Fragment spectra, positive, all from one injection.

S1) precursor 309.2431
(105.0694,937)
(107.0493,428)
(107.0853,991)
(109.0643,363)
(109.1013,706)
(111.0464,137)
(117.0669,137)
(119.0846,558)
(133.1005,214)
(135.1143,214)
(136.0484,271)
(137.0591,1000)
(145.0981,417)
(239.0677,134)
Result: Composition C19H33O3+; not identified further. tR 13.8 min.
Peak assignments: 105.0694 C8H9+; 107.0493 C7H7O+; 107.0853 C8H11+; 109.0643 C7H9O+; 109.1013 C8H13+; 119.0846 C9H11+; 137.0591 C8H9O2+

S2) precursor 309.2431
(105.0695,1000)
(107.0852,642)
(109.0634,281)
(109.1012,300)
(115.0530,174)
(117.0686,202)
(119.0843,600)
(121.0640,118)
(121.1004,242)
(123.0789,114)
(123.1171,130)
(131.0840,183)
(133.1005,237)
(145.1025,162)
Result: Ion C19H33O3+, likely [M+H]+ of C19H32O3; structure open. tR 13.7 min.
Peak assignments: 105.0695 C8H9+; 107.0852 C8H11+; 109.1012 C8H13+; 115.0530 C9H7+; 117.0686 C9H9+; 119.0843 C9H11+; 121.0640 C8H9O+; 123.1171 C9H15+

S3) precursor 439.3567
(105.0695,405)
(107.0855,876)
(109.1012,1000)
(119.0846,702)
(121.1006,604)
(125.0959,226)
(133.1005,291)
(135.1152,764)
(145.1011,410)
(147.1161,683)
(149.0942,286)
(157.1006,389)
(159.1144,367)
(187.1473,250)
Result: Composition C30H47O2+; not identified further. tR 14.0 min.
Peak assignments: 105.0695 C8H9+; 107.0855 C8H11+; 109.1012 C8H13+; 119.0846 C9H11+; 125.0959 C8H13O+; 145.1011 C11H13+; 147.1161 C11H15+; 157.1006 C12H13+; 187.1473 C14H19+

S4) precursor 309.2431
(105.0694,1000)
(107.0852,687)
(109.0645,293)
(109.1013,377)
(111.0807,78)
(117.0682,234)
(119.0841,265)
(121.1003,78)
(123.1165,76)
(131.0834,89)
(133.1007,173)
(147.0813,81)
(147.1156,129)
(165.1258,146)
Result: Ion C19H33O3+, likely [M+H]+ of C19H32O3; structure open. tR 13.6 min.
Peak assignments: 105.0694 C8H9+; 107.0852 C8H11+; 109.0645 C7H9O+; 109.1013 C8H13+; 111.0807 C7H11O+; 119.0841 C9H11+; 123.1165 C9H15+; 147.1156 C11H15+

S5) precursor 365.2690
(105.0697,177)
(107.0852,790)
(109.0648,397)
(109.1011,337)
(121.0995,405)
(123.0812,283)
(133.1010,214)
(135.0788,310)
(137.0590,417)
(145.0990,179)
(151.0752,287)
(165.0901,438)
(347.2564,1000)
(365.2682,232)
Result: Composition C22H37O4+; not identified further. tR 13.7 min.
Peak assignments: 105.0697 C8H9+; 107.0852 C8H11+; 109.0648 C7H9O+; 109.1011 C8H13+; 137.0590 C8H9O2+; 151.0752 C9H11O2+; 165.0901 C10H13O2+; 347.2564 C22H35O3+; 365.2682 precursor

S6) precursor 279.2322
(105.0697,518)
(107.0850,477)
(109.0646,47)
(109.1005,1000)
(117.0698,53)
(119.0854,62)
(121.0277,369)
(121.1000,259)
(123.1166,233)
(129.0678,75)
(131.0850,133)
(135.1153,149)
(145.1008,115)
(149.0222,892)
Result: Composition C18H31O2+; not identified further. tR 13.7 min.
Peak assignments: 105.0697 C8H9+; 107.0850 C8H11+; 109.0646 C7H9O+; 109.1005 C8H13+; 117.0698 C9H9+; 119.0854 C9H11+; 123.1166 C9H15+; 131.0850 C10H11+; 145.1008 C11H13+

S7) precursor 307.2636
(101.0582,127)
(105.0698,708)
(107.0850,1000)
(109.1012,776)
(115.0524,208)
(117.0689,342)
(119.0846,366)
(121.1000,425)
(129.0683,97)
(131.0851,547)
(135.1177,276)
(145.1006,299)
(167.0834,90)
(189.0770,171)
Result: Composition C20H35O2+; not identified further. tR 13.8 min.
Peak assignments: 105.0698 C8H9+; 107.0850 C8H11+; 109.1012 C8H13+; 117.0689 C9H9+; 119.0846 C9H11+; 131.0851 C10H11+; 145.1006 C11H13+

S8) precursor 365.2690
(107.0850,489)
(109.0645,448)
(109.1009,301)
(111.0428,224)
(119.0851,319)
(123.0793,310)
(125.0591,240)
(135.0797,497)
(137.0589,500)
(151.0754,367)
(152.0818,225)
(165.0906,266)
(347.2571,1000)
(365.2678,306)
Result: Composition C22H37O4+; not identified further. tR 13.7 min.
Peak assignments: 107.0850 C8H11+; 109.0645 C7H9O+; 109.1009 C8H13+; 111.0428 C6H7O2+; 119.0851 C9H11+; 123.0793 C8H11O+; 125.0591 C7H9O2+; 135.0797 C9H11O+; 137.0589 C8H9O2+; 151.0754 C9H11O2+; 152.0818 C9H12O2+•; 165.0906 C10H13O2+; 347.2571 C22H35O3+; 365.2678 precursor

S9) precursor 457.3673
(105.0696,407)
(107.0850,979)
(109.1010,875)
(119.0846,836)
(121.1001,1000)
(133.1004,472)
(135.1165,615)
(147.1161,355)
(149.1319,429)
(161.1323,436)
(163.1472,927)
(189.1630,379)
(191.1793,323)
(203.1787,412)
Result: Composition C30H49O3+; not identified further. tR 13.8 min.
Peak assignments: 105.0696 C8H9+; 107.0850 C8H11+; 109.1010 C8H13+; 119.0846 C9H11+; 135.1165 C10H15+; 147.1161 C11H15+; 149.1319 C11H17+; 161.1323 C12H17+; 163.1472 C12H19+; 189.1630 C14H21+; 191.1793 C14H23+; 203.1787 C15H23+

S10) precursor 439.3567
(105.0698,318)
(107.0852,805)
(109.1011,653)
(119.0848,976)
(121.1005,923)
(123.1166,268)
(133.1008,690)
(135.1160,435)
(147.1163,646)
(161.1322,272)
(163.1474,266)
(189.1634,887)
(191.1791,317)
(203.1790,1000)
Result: Composition C30H47O2+; not identified further. tR 13.7 min.
Peak assignments: 105.0698 C8H9+; 107.0852 C8H11+; 109.1011 C8H13+; 119.0848 C9H11+; 123.1166 C9H15+; 135.1160 C10H15+; 147.1163 C11H15+; 161.1322 C12H17+; 163.1474 C12H19+; 189.1634 C14H21+; 191.1791 C14H23+; 203.1790 C15H23+

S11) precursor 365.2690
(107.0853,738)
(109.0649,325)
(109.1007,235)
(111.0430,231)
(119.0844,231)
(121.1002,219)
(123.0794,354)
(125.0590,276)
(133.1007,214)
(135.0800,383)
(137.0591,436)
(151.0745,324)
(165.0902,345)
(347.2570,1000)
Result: Composition C22H37O4+; not identified further. tR 13.6 min.
Peak assignments: 107.0853 C8H11+; 109.0649 C7H9O+; 109.1007 C8H13+; 111.0430 C6H7O2+; 119.0844 C9H11+; 123.0794 C8H11O+; 125.0590 C7H9O2+; 135.0800 C9H11O+; 137.0591 C8H9O2+; 151.0745 C9H11O2+; 165.0902 C10H13O2+; 347.2570 C22H35O3+

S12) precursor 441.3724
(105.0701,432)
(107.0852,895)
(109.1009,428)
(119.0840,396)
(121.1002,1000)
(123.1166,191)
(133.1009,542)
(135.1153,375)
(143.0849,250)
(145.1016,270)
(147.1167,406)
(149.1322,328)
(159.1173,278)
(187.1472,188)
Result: Composition C30H49O2+; not identified further. tR 14.0 min.
Peak assignments: 105.0701 C8H9+; 107.0852 C8H11+; 109.1009 C8H13+; 123.1166 C9H15+; 143.0849 C11H11+; 145.1016 C11H13+; 147.1167 C11H15+; 149.1322 C11H17+; 159.1173 C12H15+; 187.1472 C14H19+

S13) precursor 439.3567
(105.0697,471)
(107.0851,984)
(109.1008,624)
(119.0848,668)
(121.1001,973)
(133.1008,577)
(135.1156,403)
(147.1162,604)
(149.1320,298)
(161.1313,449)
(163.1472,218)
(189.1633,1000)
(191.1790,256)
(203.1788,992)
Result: Composition C30H47O2+; not identified further. tR 13.7 min.
Peak assignments: 105.0697 C8H9+; 107.0851 C8H11+; 109.1008 C8H13+; 119.0848 C9H11+; 135.1156 C10H15+; 147.1162 C11H15+; 149.1320 C11H17+; 161.1313 C12H17+; 163.1472 C12H19+; 189.1633 C14H21+; 191.1790 C14H23+; 203.1788 C15H23+

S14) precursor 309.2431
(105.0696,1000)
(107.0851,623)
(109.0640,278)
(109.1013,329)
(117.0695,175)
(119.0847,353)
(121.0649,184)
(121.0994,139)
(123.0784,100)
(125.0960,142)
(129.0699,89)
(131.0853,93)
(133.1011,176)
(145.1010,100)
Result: Ion C19H33O3+, likely [M+H]+ of C19H32O3; structure open. tR 13.7 min.
Peak assignments: 105.0696 C8H9+; 107.0851 C8H11+; 109.0640 C7H9O+; 109.1013 C8H13+; 117.0695 C9H9+; 119.0847 C9H11+; 121.0649 C8H9O+; 125.0960 C8H13O+; 129.0699 C10H9+; 131.0853 C10H11+; 145.1010 C11H13+

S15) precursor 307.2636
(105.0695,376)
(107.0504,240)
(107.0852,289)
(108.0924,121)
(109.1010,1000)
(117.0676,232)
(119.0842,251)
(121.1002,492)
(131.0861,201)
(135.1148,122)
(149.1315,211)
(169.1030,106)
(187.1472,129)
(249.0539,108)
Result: Composition C20H35O2+; not identified further. tR 13.8 min.
Peak assignments: 105.0695 C8H9+; 107.0852 C8H11+; 109.1010 C8H13+; 119.0842 C9H11+; 149.1315 C11H17+

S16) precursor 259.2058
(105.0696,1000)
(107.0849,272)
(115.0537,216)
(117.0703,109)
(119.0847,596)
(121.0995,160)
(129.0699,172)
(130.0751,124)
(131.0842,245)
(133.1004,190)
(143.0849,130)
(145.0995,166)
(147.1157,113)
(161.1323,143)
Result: Composition C18H27O+; not identified further. tR 13.8 min.
Peak assignments: 105.0696 C8H9+; 107.0849 C8H11+; 115.0537 C9H7+; 117.0703 C9H9+; 119.0847 C9H11+; 129.0699 C10H9+; 131.0842 C10H11+; 143.0849 C11H11+; 147.1157 C11H15+; 161.1323 C12H17+

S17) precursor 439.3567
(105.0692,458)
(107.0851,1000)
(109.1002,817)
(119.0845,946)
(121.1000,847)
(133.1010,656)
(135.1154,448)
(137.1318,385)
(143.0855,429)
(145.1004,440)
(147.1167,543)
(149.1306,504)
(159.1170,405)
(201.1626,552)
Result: Composition C30H47O2+; not identified further. tR 13.8 min.
Peak assignments: 105.0692 C8H9+; 107.0851 C8H11+; 109.1002 C8H13+; 119.0845 C9H11+; 135.1154 C10H15+; 137.1318 C10H17+; 143.0855 C11H11+; 145.1004 C11H13+; 147.1167 C11H15+; 159.1170 C12H15+; 201.1626 C15H21+

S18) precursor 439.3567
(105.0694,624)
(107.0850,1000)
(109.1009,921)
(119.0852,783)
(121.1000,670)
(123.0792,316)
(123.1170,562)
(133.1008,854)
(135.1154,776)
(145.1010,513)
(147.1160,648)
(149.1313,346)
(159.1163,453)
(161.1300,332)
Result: Composition C30H47O2+; not identified further. tR 13.9 min.
Peak assignments: 105.0694 C8H9+; 107.0850 C8H11+; 109.1009 C8H13+; 119.0852 C9H11+; 123.0792 C8H11O+; 123.1170 C9H15+; 135.1154 C10H15+; 145.1010 C11H13+; 147.1160 C11H15+; 149.1313 C11H17+; 159.1163 C12H15+

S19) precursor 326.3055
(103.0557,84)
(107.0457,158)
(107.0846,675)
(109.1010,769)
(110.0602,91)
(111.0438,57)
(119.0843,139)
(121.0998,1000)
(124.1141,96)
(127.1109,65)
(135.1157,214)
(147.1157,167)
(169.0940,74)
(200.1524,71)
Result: Composition C20H40NO2+; not identified further. tR 13.9 min.
Peak assignments: 107.0846 C8H11+; 109.1010 C8H13+; 111.0438 C6H7O2+; 119.0843 C9H11+; 127.1109 C8H15O+; 135.1157 C10H15+; 147.1157 C11H15+

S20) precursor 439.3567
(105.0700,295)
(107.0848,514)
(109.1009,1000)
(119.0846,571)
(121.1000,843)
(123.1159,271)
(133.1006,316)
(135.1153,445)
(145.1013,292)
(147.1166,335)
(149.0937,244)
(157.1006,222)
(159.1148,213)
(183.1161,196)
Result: Composition C30H47O2+; not identified further. tR 14.0 min.
Peak assignments: 105.0700 C8H9+; 107.0848 C8H11+; 109.1009 C8H13+; 119.0846 C9H11+; 123.1159 C9H15+; 145.1013 C11H13+; 147.1166 C11H15+; 157.1006 C12H13+; 183.1161 C14H15+

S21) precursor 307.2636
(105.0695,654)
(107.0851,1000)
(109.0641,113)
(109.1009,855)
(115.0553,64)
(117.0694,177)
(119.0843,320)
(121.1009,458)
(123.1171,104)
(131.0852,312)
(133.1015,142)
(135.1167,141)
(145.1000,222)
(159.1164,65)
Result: Composition C20H35O2+; not identified further. tR 13.8 min.
Peak assignments: 105.0695 C8H9+; 107.0851 C8H11+; 109.0641 C7H9O+; 109.1009 C8H13+; 117.0694 C9H9+; 119.0843 C9H11+; 123.1171 C9H15+; 131.0852 C10H11+; 135.1167 C10H15+; 145.1000 C11H13+; 159.1164 C12H15+

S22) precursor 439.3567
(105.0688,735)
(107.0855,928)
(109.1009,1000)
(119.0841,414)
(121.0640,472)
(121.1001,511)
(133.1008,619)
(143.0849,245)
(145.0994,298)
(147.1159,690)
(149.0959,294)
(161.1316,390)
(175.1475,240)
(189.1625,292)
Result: Composition C30H47O2+; not identified further. tR 14.0 min.
Peak assignments: 105.0688 C8H9+; 107.0855 C8H11+; 109.1009 C8H13+; 121.0640 C8H9O+; 143.0849 C11H11+; 147.1159 C11H15+; 149.0959 C10H13O+; 161.1316 C12H17+; 175.1475 C13H19+; 189.1625 C14H21+

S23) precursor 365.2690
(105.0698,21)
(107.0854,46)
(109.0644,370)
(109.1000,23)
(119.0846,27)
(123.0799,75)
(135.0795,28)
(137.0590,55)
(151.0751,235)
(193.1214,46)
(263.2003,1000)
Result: Composition C22H37O4+; not identified further. tR 13.8 min.
Peak assignments: 107.0854 C8H11+; 109.0644 C7H9O+; 123.0799 C8H11O+; 137.0590 C8H9O2+; 151.0751 C9H11O2+; 193.1214 C12H17O2+; 263.2003 C17H27O2+

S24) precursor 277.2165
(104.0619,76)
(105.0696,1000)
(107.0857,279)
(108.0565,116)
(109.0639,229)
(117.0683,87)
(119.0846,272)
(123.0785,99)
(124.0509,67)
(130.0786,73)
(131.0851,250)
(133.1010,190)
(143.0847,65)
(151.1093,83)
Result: Composition C18H29O2+; not identified further. tR 13.6 min.
Peak assignments: 105.0696 C8H9+; 107.0857 C8H11+; 108.0565 C7H8O+•; 109.0639 C7H9O+; 119.0846 C9H11+; 131.0851 C10H11+; 143.0847 C11H11+

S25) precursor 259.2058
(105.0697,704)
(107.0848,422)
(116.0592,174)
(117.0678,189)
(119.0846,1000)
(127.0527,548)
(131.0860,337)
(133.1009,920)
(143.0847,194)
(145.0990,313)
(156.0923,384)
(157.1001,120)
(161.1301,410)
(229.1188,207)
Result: Composition C18H27O+; not identified further. tR 13.9 min.
Peak assignments: 105.0697 C8H9+; 107.0848 C8H11+; 119.0846 C9H11+; 131.0860 C10H11+; 143.0847 C11H11+; 156.0923 C12H12+•; 157.1001 C12H13+
Ranked candidates for C18H26O [M+H]+: 0.20 Tonalide, CC(=O)c1cc2c(cc1C)C(C)(C)C(C)CC2(C)C; 0.08 CC(C=CC=C(C)C1=C(C)CCCC1(C)C)=CC=O; 0.03 traseolide, CC(=O)c1cc2c(cc1C)C(C)(C)C(C)C2C(C)C; 0.69 not listed

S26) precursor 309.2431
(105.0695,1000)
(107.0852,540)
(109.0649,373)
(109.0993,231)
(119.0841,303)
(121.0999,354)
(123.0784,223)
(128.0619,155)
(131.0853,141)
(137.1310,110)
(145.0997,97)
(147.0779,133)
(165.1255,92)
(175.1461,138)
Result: Composition C19H33O3+; not identified further. tR 13.7 min.
Peak assignments: 105.0695 C8H9+; 107.0852 C8H11+; 109.0649 C7H9O+; 119.0841 C9H11+; 128.0619 C10H8+•; 131.0853 C10H11+; 145.0997 C11H13+

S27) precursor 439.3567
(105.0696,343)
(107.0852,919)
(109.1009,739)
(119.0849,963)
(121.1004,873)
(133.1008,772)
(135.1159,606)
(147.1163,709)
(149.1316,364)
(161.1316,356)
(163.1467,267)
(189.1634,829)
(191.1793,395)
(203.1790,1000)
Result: Composition C30H47O2+; not identified further. tR 13.8 min.
Peak assignments: 105.0696 C8H9+; 107.0852 C8H11+; 109.1009 C8H13+; 119.0849 C9H11+; 135.1159 C10H15+; 147.1163 C11H15+; 149.1316 C11H17+; 161.1316 C12H17+; 163.1467 C12H19+; 189.1634 C14H21+; 191.1793 C14H23+; 203.1790 C15H23+

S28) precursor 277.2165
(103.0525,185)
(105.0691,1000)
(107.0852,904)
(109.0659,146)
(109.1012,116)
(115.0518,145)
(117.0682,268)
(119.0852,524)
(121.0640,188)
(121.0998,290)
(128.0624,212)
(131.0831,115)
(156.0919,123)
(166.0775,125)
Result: Composition C18H29O2+; not identified further. tR 14.0 min.
Peak assignments: 105.0691 C8H9+; 107.0852 C8H11+; 109.1012 C8H13+; 119.0852 C9H11+; 121.0640 C8H9O+; 128.0624 C10H8+•

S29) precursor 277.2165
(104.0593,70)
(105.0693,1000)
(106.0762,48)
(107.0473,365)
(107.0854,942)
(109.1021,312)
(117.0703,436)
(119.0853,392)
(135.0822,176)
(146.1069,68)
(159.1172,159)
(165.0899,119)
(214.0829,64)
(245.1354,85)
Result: Composition C18H29O2+; not identified further. tR 14.0 min.
Peak assignments: 105.0693 C8H9+; 107.0854 C8H11+; 117.0703 C9H9+; 119.0853 C9H11+; 159.1172 C12H15+; 165.0899 C10H13O2+

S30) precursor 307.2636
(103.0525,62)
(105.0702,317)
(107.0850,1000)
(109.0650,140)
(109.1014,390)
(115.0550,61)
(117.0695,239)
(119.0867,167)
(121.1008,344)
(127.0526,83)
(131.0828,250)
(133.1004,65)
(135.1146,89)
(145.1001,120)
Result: Composition C20H35O2+; not identified further. tR 13.8 min.
Peak assignments: 105.0702 C8H9+; 107.0850 C8H11+; 109.0650 C7H9O+; 109.1014 C8H13+; 117.0695 C9H9+; 145.1001 C11H13+

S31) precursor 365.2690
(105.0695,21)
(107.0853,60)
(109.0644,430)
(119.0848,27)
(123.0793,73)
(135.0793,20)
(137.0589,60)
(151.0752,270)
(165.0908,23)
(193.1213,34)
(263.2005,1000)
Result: Composition C22H37O4+; not identified further. tR 13.8 min.
Peak assignments: 107.0853 C8H11+; 109.0644 C7H9O+; 123.0793 C8H11O+; 137.0589 C8H9O2+; 151.0752 C9H11O2+; 263.2005 C17H27O2+

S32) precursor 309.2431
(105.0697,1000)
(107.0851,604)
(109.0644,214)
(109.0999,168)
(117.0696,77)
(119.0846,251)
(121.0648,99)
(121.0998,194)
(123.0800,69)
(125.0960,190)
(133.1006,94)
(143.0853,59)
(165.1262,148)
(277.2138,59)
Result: Ion C19H33O3+, likely [M+H]+ of C19H32O3; structure open. tR 13.7 min.
Peak assignments: 105.0697 C8H9+; 107.0851 C8H11+; 109.0644 C7H9O+; 109.0999 C8H13+; 117.0696 C9H9+; 119.0846 C9H11+; 121.0648 C8H9O+; 123.0800 C8H11O+; 125.0960 C8H13O+; 143.0853 C11H11+; 165.1262 C11H17O+; 277.2138 C18H29O2+

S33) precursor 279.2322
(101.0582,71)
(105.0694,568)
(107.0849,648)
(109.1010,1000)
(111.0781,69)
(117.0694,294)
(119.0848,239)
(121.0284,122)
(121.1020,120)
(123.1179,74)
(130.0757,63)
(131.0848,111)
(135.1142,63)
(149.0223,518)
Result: Composition C18H31O2+; not identified further. tR 13.7 min.
Peak assignments: 105.0694 C8H9+; 107.0849 C8H11+; 109.1010 C8H13+; 117.0694 C9H9+; 119.0848 C9H11+; 131.0848 C10H11+

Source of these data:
Organism or sample type: Oldenlandia diffusa
Acquired on: 6545 Q-TOF LC/MS
Study design: Herbal medicine extract of Oldenlandia diffusa (BHSSC) was prepared with 50% ethanol and profiled by LC-Q-TOF in positive ion mode. Five replicate data-dependent acquisition runs are provided with no comparison groups.
Preparation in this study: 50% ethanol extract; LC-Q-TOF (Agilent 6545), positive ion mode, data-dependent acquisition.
Extract: 50% ethanol
Material: herbal medicine (traditional Chinese medicine) extract
Title: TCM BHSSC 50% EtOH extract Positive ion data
